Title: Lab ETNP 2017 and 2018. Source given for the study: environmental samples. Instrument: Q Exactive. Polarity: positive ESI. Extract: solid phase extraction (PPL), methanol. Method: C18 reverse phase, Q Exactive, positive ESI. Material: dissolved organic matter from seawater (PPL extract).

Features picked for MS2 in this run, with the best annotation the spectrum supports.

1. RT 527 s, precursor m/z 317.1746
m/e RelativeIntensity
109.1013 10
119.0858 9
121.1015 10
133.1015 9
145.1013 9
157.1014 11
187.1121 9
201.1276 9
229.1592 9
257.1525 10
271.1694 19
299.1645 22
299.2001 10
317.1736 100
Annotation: Ion formula C19H25O4+; adduct and structure open. Confidence 1.00.

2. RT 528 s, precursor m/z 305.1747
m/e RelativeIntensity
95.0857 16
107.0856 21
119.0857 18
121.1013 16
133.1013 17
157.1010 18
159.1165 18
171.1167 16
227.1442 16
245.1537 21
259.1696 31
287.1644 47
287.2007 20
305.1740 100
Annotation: Ion formula C18H25O4+; adduct and structure open. Confidence 1.00.

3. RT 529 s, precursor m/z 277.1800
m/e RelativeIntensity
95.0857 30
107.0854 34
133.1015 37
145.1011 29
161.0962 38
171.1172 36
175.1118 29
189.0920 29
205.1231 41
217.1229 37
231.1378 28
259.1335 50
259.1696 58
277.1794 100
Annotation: Ion formula C17H25O3+; adduct and structure open. Confidence 0.99.

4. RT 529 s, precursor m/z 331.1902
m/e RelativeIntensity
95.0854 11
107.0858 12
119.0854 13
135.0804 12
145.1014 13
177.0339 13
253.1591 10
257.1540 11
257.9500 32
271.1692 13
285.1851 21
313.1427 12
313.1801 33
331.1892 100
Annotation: Ion formula C20H27O4+; adduct and structure open. Confidence 1.00.

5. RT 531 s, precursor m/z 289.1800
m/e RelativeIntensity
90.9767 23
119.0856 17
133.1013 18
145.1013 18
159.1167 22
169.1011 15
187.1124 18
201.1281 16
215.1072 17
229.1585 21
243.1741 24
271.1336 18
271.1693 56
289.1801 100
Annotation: Ion formula C18H25O3+; adduct and structure open. Confidence 1.00.
Structure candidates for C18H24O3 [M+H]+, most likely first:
CC(=O)C=CC=C(C)C=CC1=C(C)C(=O)C(O)CC1(C)C (0.10)
CC12CCC3C(CCC45CC(=O)CCC34O5)C1CCC2=O (0.03)
Hynapene B, CC1=C(C=CC=CC(=O)O)C2C(C)CC(C)CC2CC1=O (0.03)
something else (0.84)

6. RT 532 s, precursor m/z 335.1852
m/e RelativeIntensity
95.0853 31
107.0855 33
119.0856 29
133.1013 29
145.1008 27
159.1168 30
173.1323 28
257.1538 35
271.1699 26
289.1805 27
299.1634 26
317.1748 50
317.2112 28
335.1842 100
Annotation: Ion formula C19H27O5+; adduct and structure open. Confidence 0.99.

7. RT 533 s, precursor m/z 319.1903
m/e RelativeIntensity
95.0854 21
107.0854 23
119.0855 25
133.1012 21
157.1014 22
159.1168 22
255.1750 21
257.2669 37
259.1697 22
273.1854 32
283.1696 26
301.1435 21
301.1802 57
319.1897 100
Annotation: Ion formula C19H27O4+; adduct and structure open. Confidence 1.00.

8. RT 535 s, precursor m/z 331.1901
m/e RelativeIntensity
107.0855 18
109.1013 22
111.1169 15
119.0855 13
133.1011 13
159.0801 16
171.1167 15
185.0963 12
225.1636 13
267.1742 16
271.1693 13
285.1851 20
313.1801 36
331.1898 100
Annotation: Ion formula C20H27O4+; adduct and structure open. Confidence 0.99.

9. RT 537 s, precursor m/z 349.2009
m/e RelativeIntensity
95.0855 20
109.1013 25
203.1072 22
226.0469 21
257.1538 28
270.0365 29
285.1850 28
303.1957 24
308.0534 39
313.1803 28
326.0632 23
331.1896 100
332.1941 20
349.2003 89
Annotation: Likely formula C20H28O5 ([M+H]+, ion C20H29O5+). Confidence 0.91.

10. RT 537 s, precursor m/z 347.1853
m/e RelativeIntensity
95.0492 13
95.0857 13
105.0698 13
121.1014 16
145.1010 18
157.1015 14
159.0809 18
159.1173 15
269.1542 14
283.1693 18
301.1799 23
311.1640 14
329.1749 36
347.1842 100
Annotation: Ion formula C20H27O5+; adduct and structure open. Confidence 1.00.

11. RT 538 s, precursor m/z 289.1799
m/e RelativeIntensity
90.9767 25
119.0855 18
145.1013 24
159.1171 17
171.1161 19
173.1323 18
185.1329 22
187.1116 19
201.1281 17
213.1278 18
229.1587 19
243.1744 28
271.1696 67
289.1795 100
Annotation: Ion formula C18H25O3+; adduct and structure open. Confidence 0.98.
Structure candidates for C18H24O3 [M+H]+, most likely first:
CC(=O)C=CC=C(C)C=CC1=C(C)C(=O)C(O)CC1(C)C (0.15)
CC(C=CC1(O)C(C)=C(C2CC2)C(=O)CC1(C)C)=CC=O (0.08)
something else (0.77)

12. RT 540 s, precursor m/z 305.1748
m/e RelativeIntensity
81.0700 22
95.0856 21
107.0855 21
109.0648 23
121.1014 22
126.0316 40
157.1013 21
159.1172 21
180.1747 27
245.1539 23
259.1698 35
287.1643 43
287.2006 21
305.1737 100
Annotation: Ion formula C18H25O4+; adduct and structure open. Confidence 1.00.

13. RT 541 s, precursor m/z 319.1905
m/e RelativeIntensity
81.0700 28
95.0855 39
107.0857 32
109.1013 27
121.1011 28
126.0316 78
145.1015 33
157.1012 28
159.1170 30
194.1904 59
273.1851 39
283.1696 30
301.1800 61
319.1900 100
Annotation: Fragments: 301.1800 C19H25O3+, 273.1851 C18H25O2+. Ion formula C19H27O4+; adduct and structure open. Confidence 1.00.

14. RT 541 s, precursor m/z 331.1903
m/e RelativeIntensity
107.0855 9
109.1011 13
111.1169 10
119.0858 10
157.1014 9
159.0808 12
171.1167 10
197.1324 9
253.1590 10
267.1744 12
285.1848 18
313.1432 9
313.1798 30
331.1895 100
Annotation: Ion formula C20H27O4+; adduct and structure open. Confidence 1.00.

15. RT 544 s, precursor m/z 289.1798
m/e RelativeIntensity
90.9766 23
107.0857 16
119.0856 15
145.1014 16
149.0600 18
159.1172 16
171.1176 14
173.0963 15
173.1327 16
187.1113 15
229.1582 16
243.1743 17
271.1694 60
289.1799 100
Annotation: Ion formula C18H25O3+; adduct and structure open. Confidence 0.99.

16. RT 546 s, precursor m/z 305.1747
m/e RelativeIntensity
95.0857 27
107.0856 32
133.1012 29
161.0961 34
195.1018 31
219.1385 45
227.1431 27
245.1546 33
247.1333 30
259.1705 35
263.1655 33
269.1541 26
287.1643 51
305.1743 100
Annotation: Fragments: 287.1643 C18H23O3+, 219.1385 C14H19O2+, 161.0961 C11H13O+. Ion formula C18H25O4+; adduct and structure open. Confidence 0.99.

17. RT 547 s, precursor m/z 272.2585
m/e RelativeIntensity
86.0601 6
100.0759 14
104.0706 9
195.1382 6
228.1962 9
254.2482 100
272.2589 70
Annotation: Likely formula C16H33NO2 ([M+H]+, ion C16H34NO2+). Confidence 0.78.
Structure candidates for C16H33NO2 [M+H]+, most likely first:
CCCCCCCCCCCCN1CCOC(O)C1 (in silico) (0.11)
something else (0.89)

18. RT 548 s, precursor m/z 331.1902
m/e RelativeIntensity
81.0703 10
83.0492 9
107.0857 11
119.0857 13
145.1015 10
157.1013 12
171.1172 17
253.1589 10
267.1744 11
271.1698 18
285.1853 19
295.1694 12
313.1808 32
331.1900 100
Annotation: Main product ions: 313.1808 C20H25O3+, 285.1853 C19H25O2+, 271.1698 C18H23O2+. Ion formula C20H27O4+; adduct and structure open. Confidence 1.00.

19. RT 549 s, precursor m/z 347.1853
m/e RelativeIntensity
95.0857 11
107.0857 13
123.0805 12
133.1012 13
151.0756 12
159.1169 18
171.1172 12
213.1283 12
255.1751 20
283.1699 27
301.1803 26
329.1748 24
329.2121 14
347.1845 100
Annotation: Peaks explained: 329.1748 C20H25O4+, 301.1803 C19H25O3+, 283.1699 C19H23O2+. Ion formula C20H27O5+; adduct and structure open. Confidence 1.00.

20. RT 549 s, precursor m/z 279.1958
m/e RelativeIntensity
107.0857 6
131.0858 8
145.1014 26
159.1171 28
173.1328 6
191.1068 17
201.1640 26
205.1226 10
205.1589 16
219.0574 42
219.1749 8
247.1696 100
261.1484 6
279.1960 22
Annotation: Ion formula C17H27O3+; adduct and structure open. Confidence 1.00.

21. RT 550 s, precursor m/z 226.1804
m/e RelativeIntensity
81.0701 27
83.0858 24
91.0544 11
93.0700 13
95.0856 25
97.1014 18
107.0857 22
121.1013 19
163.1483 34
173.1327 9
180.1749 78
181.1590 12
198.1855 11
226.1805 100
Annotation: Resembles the [M+H-H2O]+ spectrum of Brassylic acid (O=C(O)CCCCCCCCCCCC(=O)O, m/z 227.1642); the precursor differs by +HN -O. 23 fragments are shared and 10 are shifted. That gives C13H24NO2+. Probably O replaced by NH (such as acid to amide); the site is not known. Treat the relationship as a lead only.

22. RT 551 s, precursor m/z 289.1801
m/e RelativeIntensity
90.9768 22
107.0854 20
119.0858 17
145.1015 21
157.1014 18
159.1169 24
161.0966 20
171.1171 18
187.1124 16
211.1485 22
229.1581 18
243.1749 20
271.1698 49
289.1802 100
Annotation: Ion formula C18H25O3+; adduct and structure open. Confidence 0.98.

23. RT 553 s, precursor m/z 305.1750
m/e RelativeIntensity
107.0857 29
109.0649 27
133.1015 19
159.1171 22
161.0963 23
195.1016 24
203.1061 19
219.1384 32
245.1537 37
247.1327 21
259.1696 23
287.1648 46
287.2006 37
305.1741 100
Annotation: Ion formula C18H25O4+; adduct and structure open. Confidence 1.00.

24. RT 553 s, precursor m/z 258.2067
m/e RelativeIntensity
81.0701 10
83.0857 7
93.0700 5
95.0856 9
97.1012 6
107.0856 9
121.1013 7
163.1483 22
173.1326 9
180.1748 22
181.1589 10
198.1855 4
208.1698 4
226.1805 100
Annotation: Peaks explained: 226.1805 C13H24NO2+, 180.1748 C12H22N+. Likely formula C14H27NO3 ([M+H]+, ion C14H28NO3+). Class: Fatty Acyls. Confidence 0.99.
Structure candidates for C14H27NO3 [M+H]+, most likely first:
COC(=O)CCCCCCCCCCCC(N)=O (in silico) (0.09)
14-amino-14-oxotetradecanoic acid, NC(=O)CCCCCCCCCCCCC(=O)O (in silico) (0.03)
something else (0.88)

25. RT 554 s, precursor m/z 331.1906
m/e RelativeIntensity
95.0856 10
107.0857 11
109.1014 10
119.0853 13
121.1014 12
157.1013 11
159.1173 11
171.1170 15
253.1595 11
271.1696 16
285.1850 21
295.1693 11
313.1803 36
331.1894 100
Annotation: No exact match. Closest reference: 3,8,12,16-tetramethyl-7,18-dioxatricyclo[13.3.0.06,8]octadeca-2,11,15-trien-17-one, CC1=CCCC2(C)OC2CCC(C)=CC2OC(=O)C(C)=C2CC1 ([M+H]+ 317.2111), shifted by +13.9793 (+O -H2). (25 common, 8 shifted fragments) Formula C20H26O4, [M+H]+. The link is tentative.

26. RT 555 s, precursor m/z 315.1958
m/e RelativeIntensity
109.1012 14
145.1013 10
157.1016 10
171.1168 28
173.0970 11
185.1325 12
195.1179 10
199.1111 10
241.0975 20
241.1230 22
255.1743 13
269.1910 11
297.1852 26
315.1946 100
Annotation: Fragment formulas: 297.1852 C20H25O2+, 255.1743 C18H23O+, 241.1230 C16H17O2+, 185.1325 C14H17+, 171.1168 C13H15+, 109.1012 C8H13+. Ion formula C20H27O3+; adduct and structure open. Confidence 1.00.

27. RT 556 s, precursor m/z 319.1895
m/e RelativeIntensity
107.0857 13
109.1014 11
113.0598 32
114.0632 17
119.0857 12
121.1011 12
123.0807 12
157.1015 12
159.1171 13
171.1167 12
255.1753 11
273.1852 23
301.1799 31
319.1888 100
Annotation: Ion formula C19H27O4+; adduct and structure open. Confidence 1.00.

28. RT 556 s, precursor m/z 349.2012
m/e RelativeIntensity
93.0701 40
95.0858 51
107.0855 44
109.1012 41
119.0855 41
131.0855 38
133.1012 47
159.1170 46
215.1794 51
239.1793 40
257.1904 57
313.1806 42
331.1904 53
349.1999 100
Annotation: Ion formula C20H29O5+; adduct and structure open. Confidence 0.99.

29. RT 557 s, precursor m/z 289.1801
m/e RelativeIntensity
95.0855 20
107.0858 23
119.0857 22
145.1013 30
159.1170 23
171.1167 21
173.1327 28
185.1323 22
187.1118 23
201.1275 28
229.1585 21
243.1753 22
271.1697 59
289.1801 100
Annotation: Ion formula C18H25O3+; adduct and structure open. Confidence 1.00.

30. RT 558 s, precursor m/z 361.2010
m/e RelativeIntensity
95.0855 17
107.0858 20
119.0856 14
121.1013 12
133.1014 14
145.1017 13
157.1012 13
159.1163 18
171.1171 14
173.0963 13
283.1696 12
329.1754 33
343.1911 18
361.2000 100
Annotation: Ion formula C21H29O5+; adduct and structure open. Confidence 0.99.
